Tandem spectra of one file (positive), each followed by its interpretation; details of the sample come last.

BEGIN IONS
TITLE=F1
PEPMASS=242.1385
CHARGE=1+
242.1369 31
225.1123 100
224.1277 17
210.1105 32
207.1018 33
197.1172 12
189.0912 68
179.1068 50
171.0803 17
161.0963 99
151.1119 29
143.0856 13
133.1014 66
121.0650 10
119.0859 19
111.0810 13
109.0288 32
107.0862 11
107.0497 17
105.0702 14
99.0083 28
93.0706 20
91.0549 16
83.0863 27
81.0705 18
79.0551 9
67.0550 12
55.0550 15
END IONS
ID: The ion is C12H20NO4+. CE 30.
Fragment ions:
55.0550 = C4H7+
67.0550 = C5H7+
79.0551 = C6H7+
81.0705 = C6H9+
83.0863 = C6H11+
91.0549 = C7H7+
93.0706 = C7H9+
99.0083 = C4H3O3+
105.0702 = C8H9+
107.0497 = C7H7O+
107.0862 = C8H11+
109.0288 = C6H5O2+
111.0810 = C7H11O+
119.0859 = C9H11+
121.0650 = C8H9O+
133.1014 = C10H13+
143.0856 = C11H11+ loss of CH9NO4
151.1119 = C10H15O+ loss of C2H5NO3
161.0963 = C11H13O+ loss of CH7NO3
171.0803 = C12H11O+ loss of H9NO3
179.1068 = C11H15O2+ loss of CH5NO2
189.0912 = C12H13O2+ loss of 2 H2O + NH3
197.1172 = C11H17O3+ loss of CH3NO
207.1018 = C12H15O3+ loss of H2O + NH3
225.1123 = C12H17O4+ loss of NH3
242.1369 = C12H20NO4+ precursor

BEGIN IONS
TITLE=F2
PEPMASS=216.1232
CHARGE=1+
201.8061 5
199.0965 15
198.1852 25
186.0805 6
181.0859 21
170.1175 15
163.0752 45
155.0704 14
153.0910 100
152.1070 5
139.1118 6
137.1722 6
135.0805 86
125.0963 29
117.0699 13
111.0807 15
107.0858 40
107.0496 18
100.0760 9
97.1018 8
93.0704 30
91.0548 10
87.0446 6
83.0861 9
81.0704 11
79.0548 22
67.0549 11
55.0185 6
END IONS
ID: The ion is C10H18NO4+. CE 30.
Fragment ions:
55.0185 = C3H3O+
67.0549 = C5H7+
79.0548 = C6H7+
81.0704 = C6H9+
83.0861 = C6H11+
87.0446 = C4H7O2+
91.0548 = C7H7+
93.0704 = C7H9+
97.1018 = C7H13+
100.0760 = C5H10NO+
107.0496 = C7H7O+
107.0858 = C8H11+
111.0807 = C7H11O+
117.0699 = C9H9+ loss of CH9NO4
125.0963 = C8H13O+ loss of C2H5NO3
135.0805 = C9H11O+ loss of CH7NO3
139.1118 = C9H15O+ loss of CH3NO3
152.1070 = C9H14NO+ loss of CH2O2 + H2O
153.0910 = C9H13O2+ loss of CH5NO2
155.0704 = C8H11O3+ loss of C2H7NO
163.0752 = C10H11O2+ loss of 2 H2O + NH3
170.1175 = C9H16NO2+ loss of CH2O2
181.0859 = C10H13O3+ loss of H2O + NH3
199.0965 = C10H15O4+ loss of NH3

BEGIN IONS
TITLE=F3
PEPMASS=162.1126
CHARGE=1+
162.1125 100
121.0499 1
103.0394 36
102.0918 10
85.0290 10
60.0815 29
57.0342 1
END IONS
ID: The ion is C7H16NO3+. CE 30.
Fragment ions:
60.0815 = C3H10N+
85.0290 = C4H5O2+ loss of C3H11NO
102.0918 = C5H12NO+ loss of C2H4O2
103.0394 = C4H7O3+ loss of C3H9N
162.1125 = C7H16NO3+ precursor

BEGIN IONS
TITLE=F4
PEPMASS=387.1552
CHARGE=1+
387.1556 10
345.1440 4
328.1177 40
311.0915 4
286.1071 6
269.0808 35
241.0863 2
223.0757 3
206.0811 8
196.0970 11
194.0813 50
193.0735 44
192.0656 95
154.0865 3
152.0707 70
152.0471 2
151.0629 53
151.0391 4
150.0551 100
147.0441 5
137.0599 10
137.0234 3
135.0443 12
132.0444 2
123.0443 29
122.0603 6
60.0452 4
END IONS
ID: The ion is C20H23N2O6+. Likely class: Benzodioxanes. CE 30.
Fragment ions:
60.0452 = C2H6NO+
122.0603 = C7H8NO+
123.0443 = C7H7O2+
135.0443 = C8H7O2+
137.0599 = C8H9O2+
147.0441 = C9H7O2+
150.0551 = C8H8NO2+
151.0629 = C8H9NO2+•
152.0707 = C8H10NO2+
192.0656 = C10H10NO3+
193.0735 = C10H11NO3+•
194.0813 = C10H12NO3+
196.0970 = C10H14NO3+
206.0811 = C11H12NO3+
387.1556 = C20H23N2O6+ precursor

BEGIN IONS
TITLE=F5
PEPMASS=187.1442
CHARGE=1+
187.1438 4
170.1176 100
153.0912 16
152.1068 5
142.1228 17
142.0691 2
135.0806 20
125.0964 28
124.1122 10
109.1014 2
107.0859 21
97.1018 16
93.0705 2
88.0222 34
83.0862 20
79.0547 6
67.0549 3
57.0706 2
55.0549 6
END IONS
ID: The ion is C9H19N2O2+. CE 30.
Candidates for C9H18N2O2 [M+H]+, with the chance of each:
nonanediamide, NC(=O)CCCCCCCC(N)=O 37%
none of these 63%
Fragment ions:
55.0549 = C4H7+
79.0547 = C6H7+
83.0862 = C6H11+
97.1018 = C7H13+ loss of C2H6N2O2
107.0859 = C8H11+ loss of CH8N2O2
124.1122 = C8H14N+ loss of CH5NO2
125.0964 = C8H13O+ loss of CH6N2O
142.1228 = C8H16NO+ loss of CH3NO
152.1068 = C9H14NO+ loss of H2O + NH3
170.1176 = C9H16NO2+ loss of NH3
187.1438 = C9H19N2O2+ precursor

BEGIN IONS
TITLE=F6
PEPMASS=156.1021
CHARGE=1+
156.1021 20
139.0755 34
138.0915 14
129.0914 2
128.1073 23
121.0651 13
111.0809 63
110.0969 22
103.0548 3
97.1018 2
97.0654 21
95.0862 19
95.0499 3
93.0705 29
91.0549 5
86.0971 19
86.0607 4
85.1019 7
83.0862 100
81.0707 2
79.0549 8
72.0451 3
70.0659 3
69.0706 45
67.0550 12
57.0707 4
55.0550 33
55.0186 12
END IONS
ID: The ion is C8H14NO2+. CE 30.
Fragment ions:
55.0186 = C3H3O+
55.0550 = C4H7+
67.0550 = C5H7+ loss of C3H7NO2
69.0706 = C5H9+ loss of C3H5NO2
79.0549 = C6H7+ loss of C2H7NO2
83.0862 = C6H11+ loss of C2H3NO2
85.1019 = C6H13+ loss of C2HNO2
86.0607 = C4H8NO+ loss of C4H6O
86.0971 = C5H12N+ loss of C3H2O2
91.0549 = C7H7+ loss of CH7NO2
93.0705 = C7H9+ loss of CH5NO2
95.0862 = C7H11+ loss of CH3NO2
97.0654 = C6H9O+ loss of C2H5NO
110.0969 = C7H12N+ loss of CH2O2
111.0809 = C7H11O+ loss of CH3NO
121.0651 = C8H9O+ loss of H2O + NH3
128.1073 = C7H14NO+ loss of CO
138.0915 = C8H12NO+ loss of H2O
139.0755 = C8H11O2+ loss of NH3
156.1021 = C8H14NO2+ precursor

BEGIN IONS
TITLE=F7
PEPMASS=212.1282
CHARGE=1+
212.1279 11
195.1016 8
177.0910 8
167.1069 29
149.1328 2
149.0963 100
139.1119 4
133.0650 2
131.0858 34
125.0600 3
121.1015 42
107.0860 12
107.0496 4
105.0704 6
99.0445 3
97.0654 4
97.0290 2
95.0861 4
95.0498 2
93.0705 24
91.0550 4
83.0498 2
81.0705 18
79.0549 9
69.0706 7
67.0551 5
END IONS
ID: The ion is C11H18NO3+. CE 30.
Fragment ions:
67.0551 = C5H7+
69.0706 = C5H9+
79.0549 = C6H7+
81.0705 = C6H9+
93.0705 = C7H9+
95.0861 = C7H11+
105.0704 = C8H9+
107.0496 = C7H7O+
107.0860 = C8H11+
121.1015 = C9H13+ loss of C2H5NO3
131.0858 = C10H11+ loss of CH7NO3
139.1119 = C9H15O+ loss of C2H3NO2
149.0963 = C10H13O+ loss of CH5NO2
167.1069 = C10H15O2+ loss of CH3NO
177.0910 = C11H13O2+ loss of H2O + NH3
195.1016 = C11H15O3+ loss of NH3
212.1279 = C11H18NO3+ precursor

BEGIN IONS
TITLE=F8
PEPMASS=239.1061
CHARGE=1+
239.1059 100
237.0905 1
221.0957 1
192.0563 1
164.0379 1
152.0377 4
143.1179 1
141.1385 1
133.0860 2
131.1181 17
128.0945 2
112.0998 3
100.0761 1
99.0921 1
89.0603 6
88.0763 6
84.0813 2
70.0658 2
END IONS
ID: Neutral formula C8H18N2O4S ([M+H]+); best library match 4-(2-Hydroxyethyl)-1-piperazineethanesulfonic acid, SMILES O=S(=O)(O)CCN1CCN(CCO)CC1. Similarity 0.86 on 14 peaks. CE 30.
Fragment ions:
70.0658 = C4H8N+
84.0813 = C5H10N+
88.0763 = C4H10NO+
99.0921 = C5H11N2+
100.0761 = C5H10NO+
131.1181 = C6H15N2O+
143.1179 = C7H15N2O+ loss of CH4O3S
152.0377 = C4H10NO3S+ loss of C4H9NO
164.0379 = C5H10NO3S+ loss of C3H9NO
221.0957 = C8H17N2O3S+ loss of H2O
239.1059 = C8H19N2O4S+ precursor

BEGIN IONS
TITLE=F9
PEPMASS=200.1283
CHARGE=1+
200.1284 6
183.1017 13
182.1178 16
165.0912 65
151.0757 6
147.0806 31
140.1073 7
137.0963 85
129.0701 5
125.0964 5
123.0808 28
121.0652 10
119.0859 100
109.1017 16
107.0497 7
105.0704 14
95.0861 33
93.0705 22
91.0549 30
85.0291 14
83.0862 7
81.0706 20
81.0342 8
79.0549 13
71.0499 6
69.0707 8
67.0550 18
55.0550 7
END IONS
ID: The ion is C10H18NO3+. CE 30.
Fragment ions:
55.0550 = C4H7+
67.0550 = C5H7+
69.0707 = C5H9+
71.0499 = C4H7O+
79.0549 = C6H7+
81.0342 = C5H5O+
81.0706 = C6H9+
83.0862 = C6H11+
85.0291 = C4H5O2+
91.0549 = C7H7+
93.0705 = C7H9+
95.0861 = C7H11+
105.0704 = C8H9+ loss of C2H9NO3
107.0497 = C7H7O+ loss of C3H11NO2
109.1017 = C8H13+ loss of C2H5NO3
119.0859 = C9H11+ loss of CH7NO3
121.0652 = C8H9O+ loss of C2H9NO2
123.0808 = C8H11O+ loss of C2H7NO2
125.0964 = C8H13O+ loss of C2H5NO2
129.0701 = C10H9+ loss of H9NO3
137.0963 = C9H13O+ loss of CH5NO2
147.0806 = C10H11O+ loss of 2 H2O + NH3
151.0757 = C9H11O2+ loss of CH7NO
165.0912 = C10H13O2+ loss of H2O + NH3
182.1178 = C10H16NO2+ loss of H2O
183.1017 = C10H15O3+ loss of NH3
200.1284 = C10H18NO3+ precursor

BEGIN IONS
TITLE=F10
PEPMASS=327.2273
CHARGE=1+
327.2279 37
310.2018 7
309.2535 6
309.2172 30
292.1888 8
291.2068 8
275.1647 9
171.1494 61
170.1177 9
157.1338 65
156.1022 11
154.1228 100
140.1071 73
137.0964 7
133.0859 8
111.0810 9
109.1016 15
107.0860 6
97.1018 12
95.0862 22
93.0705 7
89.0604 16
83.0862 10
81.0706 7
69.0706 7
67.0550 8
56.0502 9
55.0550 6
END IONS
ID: The ion is C17H31N2O4+. CE 30.
Fragment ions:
55.0550 = C4H7+
56.0502 = C3H6N+
67.0550 = C5H7+
69.0706 = C5H9+
81.0706 = C6H9+
83.0862 = C6H11+
93.0705 = C7H9+
95.0862 = C7H11+
97.1018 = C7H13+
107.0860 = C8H11+
109.1016 = C8H13+
111.0810 = C7H11O+
137.0964 = C9H13O+
140.1071 = C8H14NO+
154.1228 = C9H16NO+
156.1022 = C8H14NO2+
157.1338 = C8H17N2O+
170.1177 = C9H16NO2+
171.1494 = C9H19N2O+
310.2018 = C17H28NO4+ loss of NH3
327.2279 = C17H31N2O4+ precursor

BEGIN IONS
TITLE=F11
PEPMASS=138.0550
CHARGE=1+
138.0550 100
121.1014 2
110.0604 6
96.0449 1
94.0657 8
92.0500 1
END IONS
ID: The ion is C7H8NO2+. CE 30.
Fragment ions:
92.0500 = C6H6N+ loss of CH2O2
94.0657 = C6H8N+ loss of CO2
96.0449 = C5H6NO+ loss of C2H2O
110.0604 = C6H8NO+ loss of CO
138.0550 = C7H8NO2+ precursor

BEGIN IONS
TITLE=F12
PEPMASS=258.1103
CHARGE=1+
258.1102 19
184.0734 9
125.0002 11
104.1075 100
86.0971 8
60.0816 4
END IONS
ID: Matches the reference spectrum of Glycero-3-phosphocholine. Formula C8H20NO6P, ion [M+H]+, structure C[N+](C)(C)CCOP(=O)([O-])OCC(O)CO. Belongs to Lipids and lipid-like molecules > Glycerophospholipids. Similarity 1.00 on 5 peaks. CE 30.
Fragment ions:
60.0816 = C3H10N+
86.0971 = C5H12N+
104.1075 = C5H14NO+
125.0002 = C2H6O4P+
184.0734 = C5H15NO4P+ loss of C3H6O2
258.1102 = C8H21NO6P+ precursor

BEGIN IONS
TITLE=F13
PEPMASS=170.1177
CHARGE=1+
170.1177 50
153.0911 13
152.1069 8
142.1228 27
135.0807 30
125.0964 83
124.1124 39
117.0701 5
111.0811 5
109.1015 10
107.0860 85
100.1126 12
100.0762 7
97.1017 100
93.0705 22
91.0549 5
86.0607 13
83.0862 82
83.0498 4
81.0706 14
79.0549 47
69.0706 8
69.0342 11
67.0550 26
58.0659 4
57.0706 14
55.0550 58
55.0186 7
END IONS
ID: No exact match. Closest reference: Azelaic acid, O=C(O)CCCCCCCC(=O)O ([M+H-H2O]+ 171.1016), shifted by -0.9840 (+HN -O). Ion formula C9H16NO2+. Probably O replaced by NH (such as acid to amide); the site is not known. The scaffold is a hypothesis. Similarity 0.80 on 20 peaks. CE 30.
Fragment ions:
55.0186 = C3H3O+
55.0550 = C4H7+
58.0659 = C3H8N+
67.0550 = C5H7+
69.0342 = C4H5O+
69.0706 = C5H9+
79.0549 = C6H7+ loss of C3H9NO2
81.0706 = C6H9+ loss of C3H7NO2
83.0498 = C5H7O+ loss of C4H9NO
83.0862 = C6H11+ loss of C3H5NO2
86.0607 = C4H8NO+ loss of C5H8O
91.0549 = C7H7+ loss of C2H9NO2
93.0705 = C7H9+ loss of C2H7NO2
97.1017 = C7H13+ loss of C2H3NO2
100.1126 = C6H14N+ loss of C3H2O2
107.0860 = C8H11+ loss of CH5NO2
111.0811 = C7H11O+ loss of C2H5NO
124.1124 = C8H14N+ loss of CH2O2
125.0964 = C8H13O+ loss of CH3NO
135.0807 = C9H11O+ loss of H2O + NH3
170.1177 = C9H16NO2+ precursor

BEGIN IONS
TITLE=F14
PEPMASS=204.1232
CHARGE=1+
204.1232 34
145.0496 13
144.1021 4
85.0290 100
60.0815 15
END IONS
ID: The ion is C9H18NO4+. Likely class: Carboxylic acids and derivatives. CE 30.
Fragment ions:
60.0815 = C3H10N+
85.0290 = C4H5O2+
145.0496 = C6H9O4+ loss of C3H9N
204.1232 = C9H18NO4+ precursor

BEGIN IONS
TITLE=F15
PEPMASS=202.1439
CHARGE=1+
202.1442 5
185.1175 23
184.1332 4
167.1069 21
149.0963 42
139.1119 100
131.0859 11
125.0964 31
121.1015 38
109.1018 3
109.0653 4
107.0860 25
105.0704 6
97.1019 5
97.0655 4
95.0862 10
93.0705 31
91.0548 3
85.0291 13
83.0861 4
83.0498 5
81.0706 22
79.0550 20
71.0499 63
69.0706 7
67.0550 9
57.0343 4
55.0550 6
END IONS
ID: The ion is C10H20NO3+. CE 30.
Fragment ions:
55.0550 = C4H7+
67.0550 = C5H7+
69.0706 = C5H9+
71.0499 = C4H7O+
79.0550 = C6H7+
81.0706 = C6H9+
83.0498 = C5H7O+
83.0861 = C6H11+
85.0291 = C4H5O2+
93.0705 = C7H9+
95.0862 = C7H11+
97.1019 = C7H13+
105.0704 = C8H9+ loss of C2H11NO3
107.0860 = C8H11+ loss of C2H9NO3
121.1015 = C9H13+ loss of CH7NO3
125.0964 = C8H13O+ loss of C2H7NO2
131.0859 = C10H11+ loss of H9NO3
139.1119 = C9H15O+ loss of CH5NO2
149.0963 = C10H13O+ loss of 2 H2O + NH3
167.1069 = C10H15O2+ loss of H2O + NH3
185.1175 = C10H17O3+ loss of NH3
202.1442 = C10H20NO3+ precursor

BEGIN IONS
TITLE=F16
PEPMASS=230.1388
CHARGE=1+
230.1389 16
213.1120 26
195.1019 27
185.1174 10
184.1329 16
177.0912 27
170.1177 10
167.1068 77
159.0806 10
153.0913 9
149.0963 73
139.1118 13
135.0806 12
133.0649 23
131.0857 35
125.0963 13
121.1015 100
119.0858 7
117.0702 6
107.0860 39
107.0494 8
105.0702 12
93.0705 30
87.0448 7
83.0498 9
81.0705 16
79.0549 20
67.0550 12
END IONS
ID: The ion is C11H20NO4+. CE 30.
Fragment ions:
67.0550 = C5H7+
79.0549 = C6H7+
81.0705 = C6H9+
83.0498 = C5H7O+
87.0448 = C4H7O2+
93.0705 = C7H9+
105.0702 = C8H9+
107.0494 = C7H7O+
107.0860 = C8H11+
117.0702 = C9H9+
119.0858 = C9H11+
121.1015 = C9H13+
125.0963 = C8H13O+
131.0857 = C10H11+ loss of CH9NO4
133.0649 = C9H9O+ loss of C2H11NO3
135.0806 = C9H11O+ loss of C2H9NO3
139.1118 = C9H15O+ loss of C2H5NO3
149.0963 = C10H13O+ loss of CH7NO3
153.0913 = C9H13O2+ loss of C2H7NO2
159.0806 = C11H11O+ loss of H9NO3
167.1068 = C10H15O2+ loss of CH5NO2
170.1177 = C9H16NO2+ loss of C2H4O2
177.0912 = C11H13O2+ loss of 2 H2O + NH3
184.1329 = C10H18NO2+ loss of CH2O2
185.1174 = C10H17O3+ loss of CH3NO
195.1019 = C11H15O3+ loss of H2O + NH3
213.1120 = C11H17O4+ loss of NH3
230.1389 = C11H20NO4+ precursor

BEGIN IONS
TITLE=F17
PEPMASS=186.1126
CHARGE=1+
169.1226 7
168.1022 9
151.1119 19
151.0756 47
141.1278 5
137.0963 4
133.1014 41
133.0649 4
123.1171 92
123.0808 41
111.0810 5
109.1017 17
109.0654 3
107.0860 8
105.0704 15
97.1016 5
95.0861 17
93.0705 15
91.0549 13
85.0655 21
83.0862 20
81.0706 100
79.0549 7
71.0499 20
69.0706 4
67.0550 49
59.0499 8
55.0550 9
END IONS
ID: The ion is C9H16NO3+. CE 30.
Fragment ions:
55.0550 = C4H7+
59.0499 = C3H7O+
67.0550 = C5H7+
69.0706 = C5H9+
71.0499 = C4H7O+
79.0549 = C6H7+
81.0706 = C6H9+
83.0862 = C6H11+
85.0655 = C5H9O+
91.0549 = C7H7+ loss of C2H9NO3
93.0705 = C7H9+ loss of C2H7NO3
95.0861 = C7H11+ loss of C2H5NO3
97.1016 = C7H13+ loss of C2H3NO3
105.0704 = C8H9+ loss of CH7NO3
107.0860 = C8H11+ loss of CH5NO3
109.1017 = C8H13+ loss of CH3NO3
111.0810 = C7H11O+ loss of C2H5NO2
123.0808 = C8H11O+ loss of CH5NO2
133.0649 = C9H9O+ loss of 2 H2O + NH3
151.0756 = C9H11O2+ loss of H2O + NH3
168.1022 = C9H14NO2+ loss of H2O

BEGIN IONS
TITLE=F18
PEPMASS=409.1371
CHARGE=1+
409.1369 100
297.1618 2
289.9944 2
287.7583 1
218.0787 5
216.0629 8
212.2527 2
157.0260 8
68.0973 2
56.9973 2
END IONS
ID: The ion is C20H22N2NaO6+. This ion alone may not settle the call. CE 30.
Fragment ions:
56.9973 = C2HO2+
216.0629 = C10H11NNaO3+
218.0787 = C10H13NNaO3+
297.1618 = C18H21N2O2+
409.1369 = C20H22N2NaO6+ precursor

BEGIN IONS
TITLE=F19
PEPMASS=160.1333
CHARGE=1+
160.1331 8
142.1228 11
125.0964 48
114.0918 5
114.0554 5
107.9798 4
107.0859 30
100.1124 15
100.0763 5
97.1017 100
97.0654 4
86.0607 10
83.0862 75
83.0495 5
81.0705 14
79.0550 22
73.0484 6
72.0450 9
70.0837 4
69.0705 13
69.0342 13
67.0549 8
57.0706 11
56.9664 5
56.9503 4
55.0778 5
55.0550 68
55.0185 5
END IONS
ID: The ion is C8H18NO2+. CE 30.
Fragment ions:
55.0185 = C3H3O+
55.0550 = C4H7+
57.0706 = C4H9+
67.0549 = C5H7+ loss of C3H11NO2
69.0342 = C4H5O+ loss of C4H13NO
69.0705 = C5H9+ loss of C3H9NO2
72.0450 = C3H6NO+ loss of C5H12O
79.0550 = C6H7+ loss of C2H11NO2
81.0705 = C6H9+ loss of C2H9NO2
83.0495 = C5H7O+ loss of C3H11NO
83.0862 = C6H11+ loss of C2H7NO2
86.0607 = C4H8NO+ loss of C4H10O
97.0654 = C6H9O+ loss of C2H9NO
97.1017 = C7H13+ loss of CH5NO2
100.0763 = C5H10NO+ loss of C3H8O
100.1124 = C6H14N+ loss of C2H4O2
107.0859 = C8H11+ loss of 2 H2O + NH3
114.0918 = C6H12NO+ loss of C2H6O
125.0964 = C8H13O+ loss of H2O + NH3
142.1228 = C8H16NO+ loss of H2O
160.1331 = C8H18NO2+ precursor

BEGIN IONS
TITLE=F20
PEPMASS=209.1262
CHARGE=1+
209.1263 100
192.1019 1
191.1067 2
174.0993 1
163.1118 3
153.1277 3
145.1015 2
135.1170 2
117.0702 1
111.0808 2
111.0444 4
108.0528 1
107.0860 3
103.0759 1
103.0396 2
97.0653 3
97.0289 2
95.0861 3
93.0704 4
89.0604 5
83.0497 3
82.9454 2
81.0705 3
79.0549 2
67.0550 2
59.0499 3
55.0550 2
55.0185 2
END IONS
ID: The ion is C9H18N2NaO2+. This ion alone may not settle the call. CE 30.
Fragment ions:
55.0185 = C3H3O+
55.0550 = C4H7+
59.0499 = C3H7O+
67.0550 = C5H7+
79.0549 = C6H7+
81.0705 = C6H9+
83.0497 = C5H7O+
93.0704 = C7H9+
95.0861 = C7H11+
97.0289 = C5H5O2+
97.0653 = C6H9O+
103.0759 = C5H11O2+
107.0860 = C8H11+
111.0444 = C6H7O2+ loss of C3H11N2Na
111.0808 = C7H11O+ loss of C2H7N2NaO
117.0702 = C9H9+ loss of H9N2NaO2
209.1263 = C9H18N2NaO2+ precursor

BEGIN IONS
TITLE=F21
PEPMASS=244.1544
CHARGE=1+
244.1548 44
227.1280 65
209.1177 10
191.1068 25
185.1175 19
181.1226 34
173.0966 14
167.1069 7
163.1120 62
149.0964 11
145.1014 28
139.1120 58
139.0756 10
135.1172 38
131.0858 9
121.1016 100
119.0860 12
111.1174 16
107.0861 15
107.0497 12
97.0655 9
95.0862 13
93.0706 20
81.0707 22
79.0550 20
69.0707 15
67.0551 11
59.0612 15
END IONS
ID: The ion is C12H22NO4+. CE 30.
Fragment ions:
67.0551 = C5H7+
69.0707 = C5H9+
79.0550 = C6H7+
81.0707 = C6H9+
93.0706 = C7H9+
95.0862 = C7H11+
97.0655 = C6H9O+
107.0497 = C7H7O+
107.0861 = C8H11+
111.1174 = C8H15+
119.0860 = C9H11+
121.1016 = C9H13+
131.0858 = C10H11+
135.1172 = C10H15+
139.0756 = C8H11O2+
139.1120 = C9H15O+
145.1014 = C11H13+ loss of CH9NO4
149.0964 = C10H13O+ loss of C2H9NO3
163.1120 = C11H15O+ loss of CH7NO3
167.1069 = C10H15O2+ loss of C2H7NO2
173.0966 = C12H13O+ loss of H9NO3
181.1226 = C11H17O2+ loss of CH5NO2
185.1175 = C10H17O3+ loss of C2H5NO
191.1068 = C12H15O2+ loss of 2 H2O + NH3
209.1177 = C12H17O3+ loss of H2O + NH3
227.1280 = C12H19O4+ loss of NH3
244.1548 = C12H22NO4+ precursor

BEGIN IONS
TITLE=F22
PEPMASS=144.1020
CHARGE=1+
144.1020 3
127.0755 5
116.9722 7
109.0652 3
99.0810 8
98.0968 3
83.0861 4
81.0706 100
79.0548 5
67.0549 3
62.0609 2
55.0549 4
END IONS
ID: The ion is C7H14NO2+. CE 30.
Fragment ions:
55.0549 = C4H7+ loss of C3H7NO2
79.0548 = C6H7+ loss of CH7NO2
81.0706 = C6H9+ loss of CH5NO2
99.0810 = C6H11O+ loss of CH3NO
127.0755 = C7H11O2+ loss of NH3
144.1020 = C7H14NO2+ precursor
